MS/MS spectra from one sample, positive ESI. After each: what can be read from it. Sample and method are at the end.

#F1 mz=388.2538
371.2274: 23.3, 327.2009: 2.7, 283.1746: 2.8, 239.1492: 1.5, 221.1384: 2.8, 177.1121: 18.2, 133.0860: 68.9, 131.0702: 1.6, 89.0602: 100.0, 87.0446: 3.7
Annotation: C16H34O9, seen as [M+NH4]+; assigned to Octaethylene glycol, OCCOCCOCCOCCOCCOCCOCCOCCO. Likely class: Organooxygen compounds. (p = 0.91). Retention 3.6 min.
Ranked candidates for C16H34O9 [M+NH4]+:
- Octaethylene glycol, OCCOCCOCCOCCOCCOCCOCCOCCO 0.91
- something else 0.09

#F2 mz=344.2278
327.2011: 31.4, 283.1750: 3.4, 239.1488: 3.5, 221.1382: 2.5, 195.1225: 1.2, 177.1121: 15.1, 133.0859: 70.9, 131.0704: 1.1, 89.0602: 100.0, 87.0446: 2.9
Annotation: C14H30O8, seen as [M+NH4]+; assigned to heptaethylene glycol, OCCOCCOCCOCCOCCOCCOCCO. Likely class: Organooxygen compounds. (p = 0.96). Retention 3.3 min.
Ranked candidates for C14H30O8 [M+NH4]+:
- heptaethylene glycol, OCCOCCOCCOCCOCCOCCOCCO 0.96
- something else 0.04

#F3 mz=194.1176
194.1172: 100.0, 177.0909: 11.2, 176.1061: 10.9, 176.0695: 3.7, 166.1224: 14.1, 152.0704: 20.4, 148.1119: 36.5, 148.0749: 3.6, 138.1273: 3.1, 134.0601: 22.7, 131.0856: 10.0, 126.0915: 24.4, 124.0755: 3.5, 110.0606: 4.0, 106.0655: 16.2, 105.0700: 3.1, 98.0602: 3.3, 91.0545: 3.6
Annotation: The ion is C11H16NO2+. (p = 0.98). Retention 3.7 min.

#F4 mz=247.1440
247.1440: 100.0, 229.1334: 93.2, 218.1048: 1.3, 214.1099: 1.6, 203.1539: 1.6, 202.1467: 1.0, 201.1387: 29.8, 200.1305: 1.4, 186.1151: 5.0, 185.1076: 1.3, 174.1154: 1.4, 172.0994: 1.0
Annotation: The ion is C14H19N2O2+. (p = 1.00). Retention 3.6 min.

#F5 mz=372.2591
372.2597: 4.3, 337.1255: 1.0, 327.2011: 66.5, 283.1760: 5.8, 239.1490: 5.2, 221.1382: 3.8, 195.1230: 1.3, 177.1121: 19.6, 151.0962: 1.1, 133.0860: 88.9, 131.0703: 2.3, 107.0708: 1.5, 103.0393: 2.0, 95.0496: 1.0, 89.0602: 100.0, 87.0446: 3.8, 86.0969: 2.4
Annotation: C16H38NO8+; most likely C16H34O8 as [M+NH4]+. No structure assigned. Likely class: Organooxygen compounds. (p = 0.96). Retention 3.3 min.
Ranked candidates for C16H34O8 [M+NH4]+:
- CCOCCOCCOCCOCCOCCOCCOCCO 0.20
- something else 0.80

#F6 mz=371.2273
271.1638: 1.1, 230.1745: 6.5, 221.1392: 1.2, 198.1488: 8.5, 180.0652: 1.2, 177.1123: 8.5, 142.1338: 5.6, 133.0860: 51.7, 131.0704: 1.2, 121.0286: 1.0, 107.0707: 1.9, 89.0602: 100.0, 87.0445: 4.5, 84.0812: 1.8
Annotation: C16H34O9, seen as [M+H]+; assigned to Octaethylene glycol, OCCOCCOCCOCCOCCOCCOCCOCCO. Likely class: Organooxygen compounds. (p = 0.91). Retention 3.6 min.
Ranked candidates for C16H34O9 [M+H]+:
- Octaethylene glycol, OCCOCCOCCOCCOCCOCCOCCOCCO 0.91
- something else 0.09

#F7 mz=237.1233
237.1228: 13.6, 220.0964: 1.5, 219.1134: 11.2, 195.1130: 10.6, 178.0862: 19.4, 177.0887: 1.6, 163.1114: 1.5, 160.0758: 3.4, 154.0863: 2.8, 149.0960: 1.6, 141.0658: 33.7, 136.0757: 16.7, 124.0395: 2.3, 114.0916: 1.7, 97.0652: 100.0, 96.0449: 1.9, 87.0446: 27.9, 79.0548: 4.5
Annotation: The ion is C12H17N2O3+. (p = 1.00). Retention 3.2 min.

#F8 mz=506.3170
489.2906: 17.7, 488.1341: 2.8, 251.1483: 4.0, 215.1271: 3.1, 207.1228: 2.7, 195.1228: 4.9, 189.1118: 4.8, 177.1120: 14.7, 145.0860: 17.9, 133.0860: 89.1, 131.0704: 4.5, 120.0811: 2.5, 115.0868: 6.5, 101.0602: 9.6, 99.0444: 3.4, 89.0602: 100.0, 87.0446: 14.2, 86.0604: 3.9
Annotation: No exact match. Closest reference: undecaethylene glycol, OCCOCCOCCOCCOCCOCCOCCOCCOCCOCCOCCO ([M+NH4]+ 520.3328), shifted by -14.0157 (-CH2). Likely C21H44O12, observed as [M+NH4]+. The link is tentative. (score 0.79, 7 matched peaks). Retention 3.8 min.

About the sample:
Source given for the study: environmental samples
Instrument: Q Exactive
Preparation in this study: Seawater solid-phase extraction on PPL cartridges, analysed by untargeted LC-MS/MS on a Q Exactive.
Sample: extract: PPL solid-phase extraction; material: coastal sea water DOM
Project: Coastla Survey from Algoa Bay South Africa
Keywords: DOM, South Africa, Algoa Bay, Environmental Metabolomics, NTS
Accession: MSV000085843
